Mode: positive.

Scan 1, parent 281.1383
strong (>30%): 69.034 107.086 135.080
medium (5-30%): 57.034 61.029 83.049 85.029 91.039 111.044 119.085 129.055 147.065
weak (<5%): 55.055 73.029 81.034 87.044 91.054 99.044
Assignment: Ion formula C15H21O5+; adduct and structure open. (p = 1.00). Eluted at 5.5 min.
Chance of each structure for C15H22O6 [M+H-H2O]+: Cc1ccc(C2OC(CO)C(O)C(C(O)CO)O2)cc1C (0.27); Cc1ccc(C2OCC(O)C(C(O)C(O)CO)O2)cc1C (0.09); Cc1ccc(C2OCC(O)C(C(O)C(O)CO)O2)c(C)c1 (0.07); none of these (0.57)
Peaks: 147.065 = C6H11O4+; 135.080 = C9H11O+; 129.055 = C6H9O3+; 119.085 = C9H11+; 111.044 = C6H7O2+; 107.086 = C8H11+; 91.039 = C3H7O3+; 85.029 = C4H5O2+; 83.049 = C5H7O+; 81.034 = C5H5O+; 69.034 = C4H5O+; 61.029 = C2H5O2+; 57.034 = C3H5O+

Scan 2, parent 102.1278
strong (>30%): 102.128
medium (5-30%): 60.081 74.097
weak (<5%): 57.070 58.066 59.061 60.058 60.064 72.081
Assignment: Ion formula C6H16N+; adduct and structure open. (p = 1.00). Eluted at 11.8 min.
Peaks: 102.128 = C6H16N+ precursor; 74.097 = C4H12N+ (loss of C2H4); 72.081 = C4H10N+ (loss of C2H6); 60.081 = C3H10N+ (loss of C3H6); 58.066 = C3H8N+ (loss of C3H8); 57.070 = C4H9+ (loss of C2H7N)

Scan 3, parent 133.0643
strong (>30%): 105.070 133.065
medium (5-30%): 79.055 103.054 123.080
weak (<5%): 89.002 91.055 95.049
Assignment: Ion formula C9H9O+; adduct and structure open. (p = 1.00). Eluted at 5.6 min.
Peaks: 133.065 = C9H9O+ precursor; 105.070 = C8H9+ (loss of CO); 103.054 = C8H7+ (loss of CH2O); 79.055 = C6H7+ (loss of C3H2O)

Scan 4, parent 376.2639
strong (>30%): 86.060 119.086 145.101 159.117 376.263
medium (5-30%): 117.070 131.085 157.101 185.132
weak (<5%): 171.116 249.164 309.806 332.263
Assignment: Best ion formula, uncertain: C26H34NO+. (p = 0.58). Eluted at 7.3 min.
Peaks: 376.263 = C26H34NO+ precursor; 249.164 = C19H21+; 185.132 = C14H17+; 171.116 = C13H15+; 159.117 = C12H15+; 157.101 = C12H13+; 145.101 = C11H13+; 131.085 = C10H11+; 119.086 = C9H11+; 117.070 = C9H9+; 86.060 = C4H8NO+

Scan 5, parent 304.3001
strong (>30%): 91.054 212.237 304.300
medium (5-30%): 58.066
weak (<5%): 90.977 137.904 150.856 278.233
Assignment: Ion formula C21H38N+; adduct and structure open. (p = 1.00). Eluted at 6.4 min.
Peaks: 304.300 = C21H38N+ precursor; 212.237 = C14H30N+ (loss of C7H8); 91.054 = C7H7+; 58.066 = C3H8N+

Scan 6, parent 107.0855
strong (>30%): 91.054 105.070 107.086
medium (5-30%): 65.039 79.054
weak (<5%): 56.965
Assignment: Ion formula C8H11+; adduct and structure open. (p = 1.00). Eluted at 5.6 min.
Peaks: 107.086 = C8H11+ precursor; 91.054 = C7H7+ (loss of CH4); 79.054 = C6H7+ (loss of C2H4); 65.039 = C5H5+ (loss of C3H6)

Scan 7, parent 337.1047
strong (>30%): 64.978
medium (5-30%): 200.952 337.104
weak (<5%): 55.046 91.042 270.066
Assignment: Not annotated. Eluted at 8.7 min.

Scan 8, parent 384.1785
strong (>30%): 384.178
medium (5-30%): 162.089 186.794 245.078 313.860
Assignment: Ion formula C20H27NNaO5+; adduct and structure open. (p = 0.96). Eluted at 5.7 min.
Chance of each structure for C20H27NO5 [M+Na]+: CC(OC(=O)c1ccc(OCC2CCCO2)cc1)C(=O)NC1CCCC1 (0.12); none of these (0.88)
Peaks: 384.178 = C20H27NNaO5+ precursor; 245.078 = C12H14NaO4+; 162.089 = C8H13NNaO+

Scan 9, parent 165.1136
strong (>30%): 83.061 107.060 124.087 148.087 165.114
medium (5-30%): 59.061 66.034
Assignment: Ion formula C8H13N4+; adduct and structure open. (p = 1.00). Eluted at 11.8 min.
Peaks: 165.114 = C8H13N4+ precursor; 148.087 = C8H10N3+ (loss of NH3); 124.087 = C6H10N3+ (loss of C2H3N); 107.060 = C6H7N2+ (loss of C2H6N2); 83.061 = C4H7N2+ (loss of C4H6N2); 66.034 = C4H4N+ (loss of C4H9N3); 59.061 = C2H7N2+

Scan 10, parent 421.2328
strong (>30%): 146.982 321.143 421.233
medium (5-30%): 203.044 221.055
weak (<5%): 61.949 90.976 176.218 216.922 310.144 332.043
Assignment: C18H39NaO7P+; most likely C18H39O7P as [M+Na]+. No structure assigned. (p = 0.98). Eluted at 6.6 min.
Chance of each structure for C18H39O7P [M+Na]+: Tri(butoxyethyl)phosphate, CCCCOCCOP(=O)(OCCOCCCC)OCCOCCCC (0.17); none of these (0.83)
Peaks: 421.233 = C18H39NaO7P+ precursor; 321.143 = C12H27NaO6P+; 221.055 = C6H15NaO5P+; 203.044 = C6H13NaO4P+; 146.982 = C2H5NaO4P+

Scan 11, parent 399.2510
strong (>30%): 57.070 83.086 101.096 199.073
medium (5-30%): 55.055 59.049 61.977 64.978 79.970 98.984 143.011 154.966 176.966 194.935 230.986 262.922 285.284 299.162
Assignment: C18H39O7P, seen as [M+H]+; assigned to Tri(butoxyethyl)phosphate, CCCCOCCOP(=O)(OCCOCCCC)OCCOCCCC. Class: Organic phosphoric acids and derivatives. (p = 0.95). Eluted at 6.6 min.
Chance of each structure for C18H39O7P [M+H]+: Tri(butoxyethyl)phosphate, CCCCOCCOP(=O)(OCCOCCCC)OCCOCCCC (0.95); none of these (0.05)
Peaks: 299.162 = C12H28O6P+ (piece *OP(=O)(OCCOCCCC)OCCOCCCC); 199.073 = C6H16O5P+; 143.011 = C2H8O5P+; 101.096 = C6H13O+ (piece *CCOCCCC); 98.984 = H4O4P+; 83.086 = C6H11+; 59.049 = C3H7O+; 57.070 = C4H9+ (piece *CCCC); 55.055 = C4H7+

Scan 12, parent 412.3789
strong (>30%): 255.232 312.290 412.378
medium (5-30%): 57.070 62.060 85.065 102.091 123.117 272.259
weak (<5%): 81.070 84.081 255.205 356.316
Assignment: C25H50NO3+; most likely C25H49NO3 as [M+H]+. No structure assigned. (p = 0.90). Eluted at 6.5 min.
Chance of each structure for C25H49NO3 [M+H]+: CCCCCCCCCCCCCC(=O)OCCN1C(C)(C)CC(O)CC1(C)C (in silico) (0.18); none of these (0.82)
Peaks: 412.378 = C25H50NO3+ precursor; 312.290 = C19H38NO2+; 272.259 = C16H34NO2+; 255.232 = C16H31O2+; 123.117 = C9H15+; 102.091 = C5H12NO+; 85.065 = C5H9O+; 84.081 = C5H10N+; 62.060 = C2H8NO+; 57.070 = C4H9+

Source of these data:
Source given for the study: environmental samples
MS platform: Q Exactive
Preparation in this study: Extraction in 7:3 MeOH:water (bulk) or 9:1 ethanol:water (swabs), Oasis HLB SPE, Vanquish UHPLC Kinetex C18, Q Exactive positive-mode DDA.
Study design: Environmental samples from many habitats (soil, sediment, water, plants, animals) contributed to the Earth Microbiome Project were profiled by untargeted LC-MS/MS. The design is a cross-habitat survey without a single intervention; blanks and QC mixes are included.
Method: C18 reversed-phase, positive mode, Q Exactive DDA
Material: soil
Title: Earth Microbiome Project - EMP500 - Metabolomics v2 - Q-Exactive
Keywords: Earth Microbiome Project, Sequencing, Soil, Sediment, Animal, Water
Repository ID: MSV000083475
